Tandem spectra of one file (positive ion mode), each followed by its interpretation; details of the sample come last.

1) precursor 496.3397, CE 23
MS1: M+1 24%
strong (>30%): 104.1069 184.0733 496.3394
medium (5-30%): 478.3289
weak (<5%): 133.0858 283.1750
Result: Fragments are those of a lysophosphatidylcholine. Mass fits LPC 16:0, C24H50NO7P, as [M+H]+. RT = 4.7 min.
Fragment ions: 496.3394 C24H51NO7P+ (precursor); 478.3289 C24H49NO6P+; 184.0733 C5H15NO4P+; 104.1069 C5H14NO+

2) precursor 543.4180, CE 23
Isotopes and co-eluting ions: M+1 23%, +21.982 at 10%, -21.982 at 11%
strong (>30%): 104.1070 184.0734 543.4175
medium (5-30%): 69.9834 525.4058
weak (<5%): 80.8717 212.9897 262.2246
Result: Unknown. RT = 5.5 min

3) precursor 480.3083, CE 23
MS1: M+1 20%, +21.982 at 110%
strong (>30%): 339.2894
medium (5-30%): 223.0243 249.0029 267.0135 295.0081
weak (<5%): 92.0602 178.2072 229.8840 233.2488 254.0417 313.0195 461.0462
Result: Lipid: LPE 18:1 (C23H46NO7P, [M+H]+). RT = 4.5 min.
Fragment ions: 339.2894 C21H39O3+

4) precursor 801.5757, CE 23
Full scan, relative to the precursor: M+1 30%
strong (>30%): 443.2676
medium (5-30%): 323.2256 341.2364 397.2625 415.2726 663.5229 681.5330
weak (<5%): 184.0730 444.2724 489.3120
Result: Unknown. RT = 5.7 min

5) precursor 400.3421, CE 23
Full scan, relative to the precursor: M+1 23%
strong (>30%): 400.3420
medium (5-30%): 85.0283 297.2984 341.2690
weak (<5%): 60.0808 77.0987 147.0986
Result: Level 3: CAR 16:0 | C23H45NO4 | [M+H]+. Branching and the place of the chain on the backbone are not determined. RT = 4.5 min.
Fragment ions: 400.3420 C23H46NO4+ (precursor); 341.2690 C20H37O4+; 85.0283 C4H5O2+; 60.0808 C3H10N+

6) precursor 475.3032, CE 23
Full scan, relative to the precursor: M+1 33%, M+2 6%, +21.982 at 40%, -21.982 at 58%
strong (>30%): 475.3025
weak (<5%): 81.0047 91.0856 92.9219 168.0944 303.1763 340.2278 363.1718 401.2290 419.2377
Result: Not annotated. RT = 5.5 min

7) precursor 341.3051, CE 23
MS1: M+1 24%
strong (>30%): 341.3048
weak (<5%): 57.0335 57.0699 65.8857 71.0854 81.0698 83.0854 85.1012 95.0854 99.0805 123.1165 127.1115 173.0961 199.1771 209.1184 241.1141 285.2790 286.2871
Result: The ion is C21H41O3+. RT = 5.5 min.
Fragment ions: 341.3048 C21H41O3+ (precursor); 285.2790 C18H37O2+; 127.1115 C8H15O+; 123.1165 C9H15+; 99.0805 C6H11O+; 95.0854 C7H11+; 85.1012 C6H13+; 83.0854 C6H11+; 81.0698 C6H9+; 71.0854 C5H11+; 57.0699 C4H9+; 57.0335 C3H5O+

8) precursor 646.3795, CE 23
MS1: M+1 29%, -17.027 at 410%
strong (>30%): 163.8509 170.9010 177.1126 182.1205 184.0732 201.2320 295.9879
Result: No annotation. RT = 5.0 min

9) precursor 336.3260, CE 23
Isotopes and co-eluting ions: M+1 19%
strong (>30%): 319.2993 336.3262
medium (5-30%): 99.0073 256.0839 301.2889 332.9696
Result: The ion is C22H42NO+. RT = 4.4 min.
Fragment ions: 336.3262 C22H42NO+ (precursor); 319.2993 C22H39O+; 301.2889 C22H37+

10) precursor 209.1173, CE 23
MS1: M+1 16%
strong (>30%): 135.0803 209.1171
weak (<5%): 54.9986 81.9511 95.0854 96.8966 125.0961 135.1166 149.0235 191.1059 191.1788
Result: The ion is C12H17O3+. RT = 5.3 min.
Fragment ions: 209.1171 C12H17O3+ (precursor); 135.1166 C10H15+; 135.0803 C9H11O+

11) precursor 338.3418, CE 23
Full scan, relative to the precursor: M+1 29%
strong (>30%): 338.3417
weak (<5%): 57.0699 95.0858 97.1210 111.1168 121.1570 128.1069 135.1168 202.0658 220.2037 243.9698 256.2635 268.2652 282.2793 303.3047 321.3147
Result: C22H44NO+; most likely C22H43NO as [M+H]+. No structure assigned. RT = 5.7 min.
Fragment ions: 338.3417 C22H44NO+ (precursor); 321.3147 C22H41O+; 303.3047 C22H39+; 282.2793 C18H36NO+; 256.2635 C16H34NO+; 135.1168 C10H15+; 128.1069 C7H14NO+; 111.1168 C8H15+; 95.0858 C7H11+; 57.0699 C4H9+

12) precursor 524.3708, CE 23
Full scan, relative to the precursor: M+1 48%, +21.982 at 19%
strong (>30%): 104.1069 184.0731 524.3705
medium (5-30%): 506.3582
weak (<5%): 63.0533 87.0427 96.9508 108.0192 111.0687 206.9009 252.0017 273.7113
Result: lysophosphatidylcholine; LPC 18:0; C26H54NO7P; [M+H]+. RT = 5.3 min.
Fragment ions: 524.3705 C26H55NO7P+ (precursor); 184.0731 C5H15NO4P+; 104.1069 C5H14NO+

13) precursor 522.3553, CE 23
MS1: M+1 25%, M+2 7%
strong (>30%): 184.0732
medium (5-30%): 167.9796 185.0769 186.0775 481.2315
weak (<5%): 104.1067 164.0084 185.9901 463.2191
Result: lysophosphatidylcholine; LPC 18:1; C26H52NO7P; [M+H]+. Double-bond position and branching are not determined. RT = 4.6 min.
Fragment ions: 184.0732 C5H15NO4P+

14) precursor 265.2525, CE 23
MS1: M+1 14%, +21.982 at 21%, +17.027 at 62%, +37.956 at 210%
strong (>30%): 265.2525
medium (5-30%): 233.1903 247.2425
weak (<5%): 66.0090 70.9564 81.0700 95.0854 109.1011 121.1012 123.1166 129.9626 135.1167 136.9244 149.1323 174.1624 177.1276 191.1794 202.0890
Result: The ion is C18H33O+. RT = 5.6 min.
Fragment ions: 265.2525 C18H33O+ (precursor); 247.2425 C18H31+; 191.1794 C14H23+; 149.1323 C11H17+; 135.1167 C10H15+; 123.1166 C9H15+; 121.1012 C9H13+; 109.1011 C8H13+; 95.0854 C7H11+; 81.0700 C6H9+

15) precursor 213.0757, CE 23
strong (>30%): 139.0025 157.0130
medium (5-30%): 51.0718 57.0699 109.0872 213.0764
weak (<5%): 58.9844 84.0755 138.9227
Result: C10H13O5+; most likely C10H12O5 as [M+H]+. No structure assigned. Likely class: Furans. RT = 4.7 min.
Ranked candidates for C10H12O5 [M+H]+: 0.08 2-butoxycarbonylfuran-3-carboxylic acid, CCCCOC(=O)c1occc1C(=O)O; 0.03 3-butoxycarbonylfuran-2-carboxylic acid, CCCCOC(=O)c1ccoc1C(=O)O; 0.89 not listed
Fragment ions: 213.0764 C10H13O5+ (precursor); 157.0130 C6H5O5+; 57.0699 C4H9+

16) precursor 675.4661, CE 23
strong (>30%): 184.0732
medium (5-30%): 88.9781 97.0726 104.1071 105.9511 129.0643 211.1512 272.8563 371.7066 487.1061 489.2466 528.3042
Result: No confident match or formula. RT = 5.0 min

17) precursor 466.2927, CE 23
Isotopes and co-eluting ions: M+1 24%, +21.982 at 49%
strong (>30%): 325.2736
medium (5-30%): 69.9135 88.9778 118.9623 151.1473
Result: Fragments are those of a lysophosphatidylethanolamine. Mass fits LPE 17:1, C22H44NO7P, as [M+H]+. RT = 4.5 min.
Fragment ions: 325.2736 C20H37O3+; 151.1473 C11H19+

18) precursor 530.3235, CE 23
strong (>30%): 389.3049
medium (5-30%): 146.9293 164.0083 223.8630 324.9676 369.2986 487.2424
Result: The ion is C27H49NO7P+. Likely class: Glycerophospholipids. RT = 4.9 min.
Fragment ions: 389.3049 C25H41O3+

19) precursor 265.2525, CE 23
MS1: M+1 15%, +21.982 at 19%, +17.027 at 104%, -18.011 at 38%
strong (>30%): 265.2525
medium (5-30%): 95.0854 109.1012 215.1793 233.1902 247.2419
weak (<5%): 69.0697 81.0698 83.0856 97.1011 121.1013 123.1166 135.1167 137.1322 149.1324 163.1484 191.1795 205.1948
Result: The ion is C18H33O+. RT = 5.4 min.
Fragment ions: 265.2525 C18H33O+ (precursor); 247.2419 C18H31+; 205.1948 C15H25+; 191.1795 C14H23+; 163.1484 C12H19+; 149.1324 C11H17+; 137.1322 C10H17+; 135.1167 C10H15+; 123.1166 C9H15+; 121.1013 C9H13+; 109.1012 C8H13+; 97.1011 C7H13+; 95.0854 C7H11+; 83.0856 C6H11+; 81.0698 C6H9+; 69.0697 C5H9+

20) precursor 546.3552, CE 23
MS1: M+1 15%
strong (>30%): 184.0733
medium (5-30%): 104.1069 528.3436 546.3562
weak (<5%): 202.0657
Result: Lipid: LPC 20:3 (C28H52NO7P, [M+H]+). The chain is known only by its carbons and double bonds. RT = 4.7 min.
Fragment ions: 546.3562 C28H53NO7P+ (precursor); 528.3436 C28H51NO6P+; 184.0733 C5H15NO4P+; 104.1069 C5H14NO+

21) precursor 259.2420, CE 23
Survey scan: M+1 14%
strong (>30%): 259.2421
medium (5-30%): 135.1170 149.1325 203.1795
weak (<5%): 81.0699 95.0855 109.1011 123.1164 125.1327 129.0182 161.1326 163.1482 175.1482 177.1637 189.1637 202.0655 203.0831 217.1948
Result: The ion is C19H31+. RT = 5.1 min.
Fragment ions: 259.2421 C19H31+ (precursor); 217.1948 C16H25+; 203.1795 C15H23+; 189.1637 C14H21+; 177.1637 C13H21+; 175.1482 C13H19+; 163.1482 C12H19+; 161.1326 C12H17+; 149.1325 C11H17+; 135.1170 C10H15+; 125.1327 C9H17+; 123.1164 C9H15+; 109.1011 C8H13+; 95.0855 C7H11+; 81.0699 C6H9+

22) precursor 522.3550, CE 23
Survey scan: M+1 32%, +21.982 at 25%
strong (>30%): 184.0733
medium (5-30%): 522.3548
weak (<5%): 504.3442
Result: The ion is C26H53NO7P+. Likely class: Glycerophospholipids. RT = 4.5 min.
Fragment ions: 522.3548 C26H53NO7P+ (precursor); 184.0733 C5H15NO4P+

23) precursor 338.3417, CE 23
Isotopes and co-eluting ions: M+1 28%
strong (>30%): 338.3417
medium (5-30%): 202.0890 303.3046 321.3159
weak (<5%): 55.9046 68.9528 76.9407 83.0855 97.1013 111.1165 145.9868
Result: The ion is C22H44NO+. RT = 5.3 min.
Fragment ions: 338.3417 C22H44NO+ (precursor); 321.3159 C22H41O+; 303.3046 C22H39+; 111.1165 C8H15+; 97.1013 C7H13+; 83.0855 C6H11+

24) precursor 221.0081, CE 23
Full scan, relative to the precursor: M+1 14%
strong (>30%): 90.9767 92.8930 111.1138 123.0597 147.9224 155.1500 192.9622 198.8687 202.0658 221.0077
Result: No confident match or formula. RT = 4.4 min

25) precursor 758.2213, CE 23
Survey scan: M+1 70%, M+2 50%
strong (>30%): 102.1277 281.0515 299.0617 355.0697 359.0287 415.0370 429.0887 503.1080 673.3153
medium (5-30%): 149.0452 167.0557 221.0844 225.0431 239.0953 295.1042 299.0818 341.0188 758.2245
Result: No confident match or formula. RT = 4.9 min

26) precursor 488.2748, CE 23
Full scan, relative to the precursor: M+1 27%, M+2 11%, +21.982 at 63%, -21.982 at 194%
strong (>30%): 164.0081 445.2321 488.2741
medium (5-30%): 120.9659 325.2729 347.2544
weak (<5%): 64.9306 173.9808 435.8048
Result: C22H44NNaO7P+; most likely C22H44NO7P as [M+Na]+. No structure assigned. Likely class: Glycerophospholipids. RT = 4.5 min.
Fragment ions: 488.2741 C22H44NNaO7P+ (precursor); 445.2321 C20H39NaO7P+; 325.2729 C20H37O3+; 164.0081 C2H8NNaO4P+

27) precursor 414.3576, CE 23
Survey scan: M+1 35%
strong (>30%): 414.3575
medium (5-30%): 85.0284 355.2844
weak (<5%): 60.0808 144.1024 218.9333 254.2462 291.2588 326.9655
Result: Lipid: CAR 17:0 (C24H47NO4, [M+H]+). RT = 4.6 min.
Fragment ions: 414.3575 C24H48NO4+ (precursor); 355.2844 C21H39O4+; 144.1024 C7H14NO2+; 85.0284 C4H5O2+; 60.0808 C3H10N+

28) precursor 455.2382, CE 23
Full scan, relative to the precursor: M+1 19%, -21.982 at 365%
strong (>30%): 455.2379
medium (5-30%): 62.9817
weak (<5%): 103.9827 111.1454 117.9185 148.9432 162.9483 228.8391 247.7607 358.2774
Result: Unassigned. RT = 4.8 min

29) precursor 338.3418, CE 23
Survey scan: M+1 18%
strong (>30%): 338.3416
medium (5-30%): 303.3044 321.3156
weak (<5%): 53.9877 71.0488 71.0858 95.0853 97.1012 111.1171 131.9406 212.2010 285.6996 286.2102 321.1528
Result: The ion is C22H44NO+. RT = 5.5 min.
Fragment ions: 338.3416 C22H44NO+ (precursor); 321.3156 C22H41O+; 303.3044 C22H39+; 212.2010 C13H26NO+; 111.1171 C8H15+; 97.1012 C7H13+; 95.0853 C7H11+; 71.0858 C5H11+; 71.0488 C4H7O+

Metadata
Source: Homo sapiens
MS platform: Thermo Orbitrap Exploris 240
Study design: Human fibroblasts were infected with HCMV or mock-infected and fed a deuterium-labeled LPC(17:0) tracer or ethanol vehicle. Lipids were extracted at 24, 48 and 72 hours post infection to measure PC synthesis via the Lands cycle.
Strain: HFF-hTERT fibroblasts
Treatment: HCMV infection (TB40/E-GFP)
Material: cultured fibroblast cells
Time: 72 hours post infection
Study: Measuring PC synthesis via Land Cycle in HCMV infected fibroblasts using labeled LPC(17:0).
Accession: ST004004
